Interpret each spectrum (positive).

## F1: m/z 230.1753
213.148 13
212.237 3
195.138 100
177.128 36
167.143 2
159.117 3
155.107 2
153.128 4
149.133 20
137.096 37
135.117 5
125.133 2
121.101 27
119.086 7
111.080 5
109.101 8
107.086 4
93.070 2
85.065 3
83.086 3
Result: Ion C12H24NO3+, likely [M+NH4]+ of C12H20O3; structure open. Likely class: Lactones. Observed at 410 s.
Peaks:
- 109.101 C8H13+
- 111.080 C7H11O+
- 119.086 C9H11+
- 121.101 C9H13+
- 135.117 C10H15+
- 137.096 C9H13O+
- 149.133 C11H17+
- 153.128 C10H17O+
- 177.128 C12H17O+
- 195.138 C12H19O2+
- 213.148 C12H21O3+

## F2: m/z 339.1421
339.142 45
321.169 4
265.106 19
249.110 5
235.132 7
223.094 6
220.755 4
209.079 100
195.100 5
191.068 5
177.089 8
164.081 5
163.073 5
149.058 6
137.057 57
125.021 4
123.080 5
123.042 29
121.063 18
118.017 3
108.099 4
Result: Ion C15H24NaO7+, likely [M+Na]+ of C15H24O7; structure open. Observed at 420 s.
Peaks:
- 121.063 C6H10NaO+
- 125.021 C4H6NaO3+
- 137.057 C6H10NaO2+
- 149.058 C7H10NaO2+
- 163.073 C8H12NaO2+
- 177.089 C9H14NaO2+
- 191.068 C9H12NaO3+
- 195.100 C9H16NaO3+
- 209.079 C9H14NaO4+
- 223.094 C10H16NaO4+
- 235.132 C12H20NaO3+
- 249.110 C12H18NaO4+
- 265.106 C12H18NaO5+
- 339.142 C15H24NaO7+ (precursor)

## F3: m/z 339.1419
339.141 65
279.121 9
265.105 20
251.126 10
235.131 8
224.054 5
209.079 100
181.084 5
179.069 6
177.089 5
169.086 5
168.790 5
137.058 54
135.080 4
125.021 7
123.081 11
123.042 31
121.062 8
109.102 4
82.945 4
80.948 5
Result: Ion C15H24NaO7+, likely [M+Na]+ of C15H24O7; structure open. Observed at 415 s.
Peaks:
- 109.102 C8H13+
- 121.062 C6H10NaO+
- 125.021 C4H6NaO3+
- 135.080 C9H11O+
- 137.058 C6H10NaO2+
- 169.086 C9H13O3+
- 177.089 C9H14NaO2+
- 179.069 C8H12NaO3+
- 181.084 C8H14NaO3+
- 209.079 C9H14NaO4+
- 235.131 C12H20NaO3+
- 251.126 C12H20NaO4+
- 265.105 C12H18NaO5+
- 279.121 C13H20NaO5+
- 339.141 C15H24NaO7+ (precursor)

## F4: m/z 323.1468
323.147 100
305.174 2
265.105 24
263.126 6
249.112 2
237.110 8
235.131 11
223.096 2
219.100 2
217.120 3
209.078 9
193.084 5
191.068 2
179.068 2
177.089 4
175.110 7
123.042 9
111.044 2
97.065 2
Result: Ion C15H24NaO6+, likely [M+Na]+ of C15H24O6; structure open. Observed at 413 s.
Peaks:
- 97.065 C6H9O+
- 111.044 C6H7O2+
- 175.110 C10H16NaO+
- 177.089 C9H14NaO2+
- 179.068 C8H12NaO3+
- 191.068 C9H12NaO3+
- 193.084 C9H14NaO3+
- 209.078 C9H14NaO4+
- 217.120 C12H18NaO2+
- 219.100 C11H16NaO3+
- 223.096 C12H15O4+
- 235.131 C12H20NaO3+
- 237.110 C11H18NaO4+
- 249.112 C14H17O4+
- 263.126 C13H20NaO4+
- 265.105 C12H18NaO5+
- 323.147 C15H24NaO6+ (precursor)

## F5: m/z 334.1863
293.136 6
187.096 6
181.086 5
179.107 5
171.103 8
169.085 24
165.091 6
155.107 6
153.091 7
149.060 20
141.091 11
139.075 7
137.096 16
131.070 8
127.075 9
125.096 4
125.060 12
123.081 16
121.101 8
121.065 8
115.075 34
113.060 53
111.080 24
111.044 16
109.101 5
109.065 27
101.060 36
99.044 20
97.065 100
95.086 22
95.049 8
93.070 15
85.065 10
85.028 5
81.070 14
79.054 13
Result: Ion C15H28NO7+, likely [M+NH4]+ of C15H24O7; structure open. Observed at 417 s.
Peaks:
- 79.054 C6H7+
- 81.070 C6H9+
- 85.028 C4H5O2+
- 85.065 C5H9O+
- 93.070 C7H9+
- 95.049 C6H7O+
- 95.086 C7H11+
- 97.065 C6H9O+
- 99.044 C5H7O2+
- 101.060 C5H9O2+
- 109.065 C7H9O+
- 109.101 C8H13+
- 111.044 C6H7O2+
- 111.080 C7H11O+
- 113.060 C6H9O2+
- 115.075 C6H11O2+
- 121.065 C8H9O+
- 121.101 C9H13+
- 125.060 C7H9O2+
- 125.096 C8H13O+
- 127.075 C7H11O2+
- 131.070 C6H11O3+
- 137.096 C9H13O+
- 139.075 C8H11O2+
- 141.091 C8H13O2+
- 149.060 C9H9O2+
- 153.091 C9H13O2+
- 155.107 C9H15O2+
- 165.091 C10H13O2+
- 169.085 C9H13O3+
- 171.103 C9H15O3+
- 179.107 C11H15O2+
- 181.086 C10H13O3+
- 187.096 C9H15O4+

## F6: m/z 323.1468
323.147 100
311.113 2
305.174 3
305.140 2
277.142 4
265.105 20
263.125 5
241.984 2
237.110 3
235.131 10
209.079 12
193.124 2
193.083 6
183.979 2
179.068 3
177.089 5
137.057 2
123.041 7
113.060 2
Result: Ion C15H24NaO6+, likely [M+Na]+ of C15H24O6; structure open. Observed at 391 s.
Peaks:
- 113.060 C6H9O2+
- 137.057 C6H10NaO2+
- 177.089 C9H14NaO2+
- 179.068 C8H12NaO3+
- 193.083 C9H14NaO3+
- 209.079 C9H14NaO4+
- 235.131 C12H20NaO3+
- 237.110 C11H18NaO4+
- 263.125 C13H20NaO4+
- 265.105 C12H18NaO5+
- 277.142 C14H22NaO4+
- 323.147 C15H24NaO6+ (precursor)

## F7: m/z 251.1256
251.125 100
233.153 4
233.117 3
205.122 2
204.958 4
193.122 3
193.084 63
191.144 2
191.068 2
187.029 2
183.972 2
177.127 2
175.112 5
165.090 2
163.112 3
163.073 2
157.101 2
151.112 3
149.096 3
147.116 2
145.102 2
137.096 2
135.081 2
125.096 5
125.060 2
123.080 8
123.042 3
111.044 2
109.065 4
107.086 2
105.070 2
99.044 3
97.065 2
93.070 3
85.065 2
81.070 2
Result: Ion C12H20NaO4+, likely [M+Na]+ of C12H20O4; structure open. Observed at 409 s.
Peaks:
- 93.070 C7H9+
- 99.044 C5H7O2+
- 109.065 C7H9O+
- 125.096 C8H13O+
- 149.096 C10H13O+
- 151.112 C10H15O+
- 163.112 C11H15O+
- 175.112 C12H15O+
- 193.084 C9H14NaO3+
- 193.122 C12H17O2+
- 251.125 C12H20NaO4+ (precursor)

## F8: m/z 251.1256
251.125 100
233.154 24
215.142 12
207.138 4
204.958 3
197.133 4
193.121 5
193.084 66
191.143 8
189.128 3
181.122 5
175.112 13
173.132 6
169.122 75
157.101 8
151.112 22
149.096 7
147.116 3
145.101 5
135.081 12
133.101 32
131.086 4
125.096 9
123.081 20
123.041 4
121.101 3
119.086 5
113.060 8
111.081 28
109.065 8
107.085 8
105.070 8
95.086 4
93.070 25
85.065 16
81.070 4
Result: Ion C12H20NaO4+, likely [M+Na]+ of C12H20O4; structure open. Observed at 385 s.
Peaks:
- 81.070 C6H9+
- 85.065 C5H9O+
- 93.070 C7H9+
- 95.086 C7H11+
- 105.070 C8H9+
- 107.085 C8H11+
- 109.065 C7H9O+
- 111.081 C7H11O+
- 113.060 C6H9O2+
- 119.086 C9H11+
- 121.101 C9H13+
- 125.096 C8H13O+
- 131.086 C10H11+
- 133.101 C10H13+
- 135.081 C9H11O+
- 145.101 C11H13+
- 147.116 C11H15+
- 149.096 C10H13O+
- 151.112 C10H15O+
- 157.101 C12H13+
- 169.122 C10H17O2+
- 175.112 C12H15O+
- 181.122 C11H17O2+
- 193.084 C9H14NaO3+
- 193.121 C12H17O2+
- 251.125 C12H20NaO4+ (precursor)

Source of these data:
Study organism: Coral
Acquired on: Q Exactive
Project: Coral Organelles
